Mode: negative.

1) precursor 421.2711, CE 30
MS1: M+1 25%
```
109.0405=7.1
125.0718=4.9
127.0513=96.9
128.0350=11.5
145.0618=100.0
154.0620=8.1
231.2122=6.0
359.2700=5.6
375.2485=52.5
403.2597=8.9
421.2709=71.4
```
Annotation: Likely formula C23H38N2O5 ([M-H]-, ion C23H37N2O5-). Elutes at 1.1 min.
Fragment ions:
421.2709 C23H37N2O5- precursor
403.2597 C23H35N2O4-
359.2700 C22H35N2O2-
231.2122 C17H27-
145.0618 C5H9N2O3-
128.0350 C5H6NO3-
127.0513 C5H7N2O2-
125.0718 C6H9N2O-
109.0405 C5H5N2O-

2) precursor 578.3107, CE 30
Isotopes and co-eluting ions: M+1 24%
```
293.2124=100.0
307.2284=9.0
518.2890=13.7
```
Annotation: Ion formula C27H49NO10P-; adduct and structure open. Likely class: Glycerophospholipids. Elutes at 1.1 min.
Fragment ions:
518.2890 C25H45NO8P-
307.2284 C19H31O3-
293.2124 C18H29O3-

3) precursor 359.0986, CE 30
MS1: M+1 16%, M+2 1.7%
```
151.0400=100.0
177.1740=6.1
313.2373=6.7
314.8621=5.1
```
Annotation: Ion formula C15H19O10-; adduct and structure open. Elutes at 1.1 min.
Fragment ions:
151.0400 C8H7O3-

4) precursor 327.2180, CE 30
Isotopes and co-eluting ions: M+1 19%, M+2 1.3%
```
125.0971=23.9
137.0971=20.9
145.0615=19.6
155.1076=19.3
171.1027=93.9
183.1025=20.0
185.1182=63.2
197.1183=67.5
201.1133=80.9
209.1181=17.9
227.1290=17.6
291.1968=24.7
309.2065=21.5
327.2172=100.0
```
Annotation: Likely formula C18H32O5 ([M-H]-, ion C18H31O5-). Elutes at 1.1 min.
Fragment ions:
327.2172 C18H31O5- precursor
309.2065 C18H29O4-
291.1968 C18H27O3-
227.1290 C12H19O4-
209.1181 C12H17O3-
201.1133 C10H17O4-
197.1183 C11H17O3-
185.1182 C10H17O3-
183.1025 C10H15O3-
171.1027 C9H15O3-
155.1076 C9H15O2-
137.0971 C9H13O-
125.0971 C8H13O-

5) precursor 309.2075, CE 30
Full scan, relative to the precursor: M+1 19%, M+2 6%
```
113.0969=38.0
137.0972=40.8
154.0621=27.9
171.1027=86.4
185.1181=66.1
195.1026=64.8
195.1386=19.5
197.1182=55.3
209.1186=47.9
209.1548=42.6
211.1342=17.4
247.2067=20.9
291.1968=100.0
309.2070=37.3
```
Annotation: Ion formula C18H29O4-; adduct and structure open. Elutes at 1.1 min.
Fragment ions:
309.2070 C18H29O4- precursor
291.1968 C18H27O3-
247.2067 C17H27O-
211.1342 C12H19O3-
209.1548 C13H21O2-
209.1186 C12H17O3-
197.1182 C11H17O3-
195.1386 C12H19O2-
195.1026 C11H15O3-
185.1181 C10H17O3-
171.1027 C9H15O3-
137.0972 C9H13O-
113.0969 C7H13O-

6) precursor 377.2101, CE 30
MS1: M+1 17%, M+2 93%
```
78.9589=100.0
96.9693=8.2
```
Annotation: Likely formula C18H35O6P ([M-H]-, ion C18H34O6P-). Elutes at 1.1 min.
Fragment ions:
96.9693 H2O4P-
78.9589 O3P-
Candidates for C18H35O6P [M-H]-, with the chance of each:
12-phosphonooxy-(9E)-octadecenoate, CCCCCCC(CC=CCCCCCCCC(=O)O)OP(=O)(O)O: 10%
phosphono (Z,12R)-12-hydroxyoctadec-9-enoate, CCCCCCC(O)CC=CCCCCCCCC(=O)OP(=O)(O)O: 9%
not listed: 81%

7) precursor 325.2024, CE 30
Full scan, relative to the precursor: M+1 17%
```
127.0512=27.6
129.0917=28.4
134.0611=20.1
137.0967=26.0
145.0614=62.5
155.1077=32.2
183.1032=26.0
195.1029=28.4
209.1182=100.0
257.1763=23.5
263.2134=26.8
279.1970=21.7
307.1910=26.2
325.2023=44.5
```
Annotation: Ion formula C18H29O5-; adduct and structure open. Elutes at 1.1 min.
Fragment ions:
325.2023 C18H29O5- precursor
307.1910 C18H27O4-
279.1970 C17H27O3-
257.1763 C14H25O4-
209.1182 C12H17O3-
195.1029 C11H15O3-
183.1032 C10H15O3-
155.1077 C9H15O2-
137.0967 C9H13O-
129.0917 C7H13O2-

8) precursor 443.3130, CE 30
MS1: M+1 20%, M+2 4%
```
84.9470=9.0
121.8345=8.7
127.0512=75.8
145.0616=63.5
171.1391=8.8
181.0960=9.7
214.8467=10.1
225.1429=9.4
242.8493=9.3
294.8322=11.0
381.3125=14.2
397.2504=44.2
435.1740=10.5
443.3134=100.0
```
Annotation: Ion formula C23H43N2O6-; adduct and structure open. Another ion of the same compound would help confirm this. Elutes at 1.1 min.
Fragment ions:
443.3134 C23H43N2O6- precursor
381.3125 C22H41N2O3-
171.1391 C10H19O2-
145.0616 C5H9N2O3-
127.0512 C5H7N2O2-

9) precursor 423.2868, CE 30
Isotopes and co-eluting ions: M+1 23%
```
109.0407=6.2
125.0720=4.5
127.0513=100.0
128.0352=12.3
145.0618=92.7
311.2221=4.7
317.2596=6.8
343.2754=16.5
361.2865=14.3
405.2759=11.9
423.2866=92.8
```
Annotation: Likely formula C23H40N2O5 ([M-H]-, ion C23H39N2O5-). Elutes at 1.2 min.
Fragment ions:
423.2866 C23H39N2O5- precursor
405.2759 C23H37N2O4-
361.2865 C22H37N2O2-
343.2754 C22H35N2O-
317.2596 C20H33N2O-
311.2221 C18H31O4-
145.0618 C5H9N2O3-
128.0352 C5H6NO3-
127.0513 C5H7N2O2-
125.0720 C6H9N2O-
109.0407 C5H5N2O-

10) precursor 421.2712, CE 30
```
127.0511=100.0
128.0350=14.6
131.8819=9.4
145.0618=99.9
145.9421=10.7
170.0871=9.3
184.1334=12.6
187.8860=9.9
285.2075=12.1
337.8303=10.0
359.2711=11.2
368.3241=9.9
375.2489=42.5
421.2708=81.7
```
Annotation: Likely formula C23H38N2O5 ([M-H]-, ion C23H37N2O5-). Elutes at 1.2 min.
Fragment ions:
421.2708 C23H37N2O5- precursor
359.2711 C22H35N2O2-
285.2075 C16H29O4-
145.0618 C5H9N2O3-
128.0350 C5H6NO3-
127.0511 C5H7N2O2-

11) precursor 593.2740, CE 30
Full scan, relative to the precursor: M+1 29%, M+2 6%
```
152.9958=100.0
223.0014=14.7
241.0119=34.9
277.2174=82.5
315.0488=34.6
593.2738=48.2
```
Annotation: [M-H]- of LPI 18:3, C27H47O12P (rule-based lipid annotation). Elutes at 1.2 min.
Fragment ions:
593.2738 C27H46O12P- precursor
315.0488 C9H16O10P-
277.2174 C18H29O2-
241.0119 C6H10O8P-
223.0014 C6H8O7P-
152.9958 C3H6O5P-

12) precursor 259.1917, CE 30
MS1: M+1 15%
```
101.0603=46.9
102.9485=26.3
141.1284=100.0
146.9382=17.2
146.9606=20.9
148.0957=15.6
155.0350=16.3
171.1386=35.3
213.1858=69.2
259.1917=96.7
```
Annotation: Ion formula C14H27O4-; adduct and structure open. Elutes at 1.2 min.
Fragment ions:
259.1917 C14H27O4- precursor
213.1858 C13H25O2-
171.1386 C10H19O2-
141.1284 C9H17O-
101.0603 C5H9O2-

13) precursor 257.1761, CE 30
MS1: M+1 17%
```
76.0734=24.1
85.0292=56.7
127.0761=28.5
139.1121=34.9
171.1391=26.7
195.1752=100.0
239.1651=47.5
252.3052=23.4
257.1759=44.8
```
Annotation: Ion formula C14H25O4-; adduct and structure open. Elutes at 1.2 min.
Fragment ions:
257.1759 C14H25O4- precursor
239.1651 C14H23O3-
195.1752 C13H23O-
171.1391 C10H19O2-
139.1121 C9H15O-
127.0761 C7H11O2-
85.0292 C4H5O2-

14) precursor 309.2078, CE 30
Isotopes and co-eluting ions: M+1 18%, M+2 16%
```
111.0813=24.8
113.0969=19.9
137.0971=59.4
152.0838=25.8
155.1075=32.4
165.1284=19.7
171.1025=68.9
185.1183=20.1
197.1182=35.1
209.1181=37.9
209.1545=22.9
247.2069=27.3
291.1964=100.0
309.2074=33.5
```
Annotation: Ion formula C18H29O4-; adduct and structure open. Elutes at 1.2 min.
Fragment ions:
309.2074 C18H29O4- precursor
291.1964 C18H27O3-
247.2069 C17H27O-
209.1545 C13H21O2-
209.1181 C12H17O3-
197.1182 C11H17O3-
185.1183 C10H17O3-
171.1025 C9H15O3-
165.1284 C11H17O-
155.1075 C9H15O2-
152.0838 C9H12O2-•
137.0971 C9H13O-
113.0969 C7H13O-
111.0813 C7H11O-

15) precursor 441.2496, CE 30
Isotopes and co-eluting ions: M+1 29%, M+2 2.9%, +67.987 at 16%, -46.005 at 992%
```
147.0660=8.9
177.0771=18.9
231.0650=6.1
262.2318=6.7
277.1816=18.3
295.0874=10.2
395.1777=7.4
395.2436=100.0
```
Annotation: Ion formula C23H37O8-; adduct and structure open. Elutes at 1.3 min.
Fragment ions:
395.2436 C22H35O6-
277.1816 C17H25O3-
177.0771 C7H13O5-
147.0660 C6H11O4-

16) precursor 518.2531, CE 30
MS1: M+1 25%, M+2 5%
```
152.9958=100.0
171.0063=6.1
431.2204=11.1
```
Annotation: Lipid LPS 18:3 (C24H42NO9P, [M-H]-); chains and positions are not fixed. Elutes at 1.3 min.
Fragment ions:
431.2204 C21H36O7P-
171.0063 C3H8O6P-
152.9958 C3H6O5P-

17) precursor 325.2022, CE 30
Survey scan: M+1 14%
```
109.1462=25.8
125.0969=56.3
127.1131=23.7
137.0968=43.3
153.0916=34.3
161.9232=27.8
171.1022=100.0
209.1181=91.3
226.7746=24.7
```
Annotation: Ion formula C18H29O5-; adduct and structure open. Elutes at 1.3 min.
Fragment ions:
209.1181 C12H17O3-
171.1022 C9H15O3-
153.0916 C9H13O2-
137.0968 C9H13O-
127.1131 C8H15O-
125.0969 C8H13O-

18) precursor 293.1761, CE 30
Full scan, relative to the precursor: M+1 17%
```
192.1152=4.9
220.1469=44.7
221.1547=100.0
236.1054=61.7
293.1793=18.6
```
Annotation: Level 4: C17H25O4-. Elutes at 1.3 min.
Fragment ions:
293.1793 C17H25O4- precursor
236.1054 C13H16O4-•
221.1547 C14H21O2-
220.1469 C14H20O2-•

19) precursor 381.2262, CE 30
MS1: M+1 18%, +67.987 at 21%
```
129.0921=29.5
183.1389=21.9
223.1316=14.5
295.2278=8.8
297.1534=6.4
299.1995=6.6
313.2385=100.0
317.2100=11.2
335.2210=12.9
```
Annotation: Ion formula C19H34NaO6-; adduct and structure open. Likely class: Fatty Acyls. Another ion of the same compound would help confirm this. Elutes at 1.3 min.
Fragment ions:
335.2210 C18H32NaO4-
317.2100 C18H30NaO3-
313.2385 C18H33O4-
295.2278 C18H31O3-
223.1316 C11H20NaO3-
183.1389 C11H19O2-
129.0921 C7H13O2-

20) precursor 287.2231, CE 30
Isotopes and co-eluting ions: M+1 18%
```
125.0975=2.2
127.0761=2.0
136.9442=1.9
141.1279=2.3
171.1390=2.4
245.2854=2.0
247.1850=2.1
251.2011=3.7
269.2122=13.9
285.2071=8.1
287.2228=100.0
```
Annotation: Ion formula C16H31O4-; adduct and structure open. Elutes at 1.3 min.
Fragment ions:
287.2228 C16H31O4- precursor
269.2122 C16H29O3-
251.2011 C16H27O2-
171.1390 C10H19O2-
141.1279 C9H17O-
127.0761 C7H11O2-
125.0975 C8H13O-

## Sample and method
Source: Helicoverpa armigera
MS platform: Thermo Fusion Tribrid Orbitrap
This injection: method: negative mode; treatment: artificial diet (control); material: whole larvae; medium: artificial diet; time: mid response (12-24 h); sample source: Mid
Project: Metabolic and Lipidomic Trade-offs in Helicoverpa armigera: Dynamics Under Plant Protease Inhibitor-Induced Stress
